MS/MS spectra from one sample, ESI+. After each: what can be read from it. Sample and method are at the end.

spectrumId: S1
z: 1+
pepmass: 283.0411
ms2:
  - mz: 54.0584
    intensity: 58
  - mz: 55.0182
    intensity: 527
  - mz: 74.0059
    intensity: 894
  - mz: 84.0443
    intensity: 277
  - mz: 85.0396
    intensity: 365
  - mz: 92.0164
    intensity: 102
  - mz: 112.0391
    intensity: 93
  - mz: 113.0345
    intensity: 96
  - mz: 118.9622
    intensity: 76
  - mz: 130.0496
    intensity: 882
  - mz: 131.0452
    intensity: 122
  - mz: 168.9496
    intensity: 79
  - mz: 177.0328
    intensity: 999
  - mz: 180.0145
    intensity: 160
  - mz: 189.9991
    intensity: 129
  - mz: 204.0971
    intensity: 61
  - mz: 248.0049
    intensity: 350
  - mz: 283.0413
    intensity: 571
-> C8H15N2O5S2+; most likely C8H14N2O5S2 as [M+H]+. No structure assigned. Class: Carboxylic acids and derivatives. Confidence 1.00. Elutes at 2.4 min.
Chance of each structure for C8H14N2O5S2 [M+H]+: NC(CSSCCC(=O)O)C(=O)NCC(=O)O (in silico), p=22% | not listed, p=78%
Peaks: 283.0413 C8H15N2O5S2+ precursor | 248.0049 C8H10NO4S2+ loss of H2O + NH3 | 189.9991 C6H8NO2S2+ loss of C2H7NO3 | 180.0145 C5H10NO2S2+ loss of C3H5NO3 | 177.0328 C5H9N2O3S+ loss of C3H6O2S | 131.0452 C4H7N2O3+ loss of C4H8O2S2 | 130.0496 C5H8NO3+ loss of C3H7NO2S2 | 118.9622 C3H3OS2+ loss of C5H12N2O4 | 113.0345 C4H5N2O2+ loss of C4H10O3S2 | 112.0391 C5H6NO2+ loss of C3H9NO3S2 | 92.0164 C2H6NOS+ loss of C6H9NO4S | 85.0396 C3H5N2O+ loss of C5H10O4S2 | 84.0443 C4H6NO+ loss of C4H9NO4S2 | 74.0059 C2H4NS+ | 55.0182 C3H3O+

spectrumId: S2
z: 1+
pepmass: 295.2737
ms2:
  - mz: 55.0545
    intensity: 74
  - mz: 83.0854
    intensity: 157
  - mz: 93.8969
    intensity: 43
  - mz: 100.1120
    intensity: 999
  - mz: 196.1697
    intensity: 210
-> Composition C18H35N2O+; not identified further. Confidence 0.98. Elutes at 2.8 min.
Peaks: 196.1697 C12H22NO+ loss of C6H13N | 100.1120 C6H14N+ loss of C12H21NO | 83.0854 C6H11+ | 55.0545 C4H7+

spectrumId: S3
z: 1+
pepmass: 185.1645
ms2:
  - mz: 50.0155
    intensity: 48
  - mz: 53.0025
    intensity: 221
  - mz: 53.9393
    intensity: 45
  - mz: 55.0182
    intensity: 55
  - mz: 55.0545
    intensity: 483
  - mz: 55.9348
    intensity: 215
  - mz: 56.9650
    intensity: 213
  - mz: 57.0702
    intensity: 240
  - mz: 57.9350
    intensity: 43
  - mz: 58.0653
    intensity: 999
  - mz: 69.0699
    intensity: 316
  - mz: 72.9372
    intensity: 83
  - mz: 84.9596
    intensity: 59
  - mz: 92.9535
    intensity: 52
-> Ion formula probably C10H21N2O+. Confidence 0.89. Elutes at 3.8 min.
Peaks: 69.0699 C5H9+ loss of C5H12N2O | 58.0653 C3H8N+ loss of C7H13NO | 57.0702 C4H9+ loss of C6H12N2O | 55.0545 C4H7+ loss of C6H14N2O | 55.0182 C3H3O+ loss of C7H18N2 | 53.0025 C3HO+ loss of C7H20N2

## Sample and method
Species: Homo sapiens
MS platform: Q Exactive
Material: plasma
Clinical group: first episode psychosis
Project: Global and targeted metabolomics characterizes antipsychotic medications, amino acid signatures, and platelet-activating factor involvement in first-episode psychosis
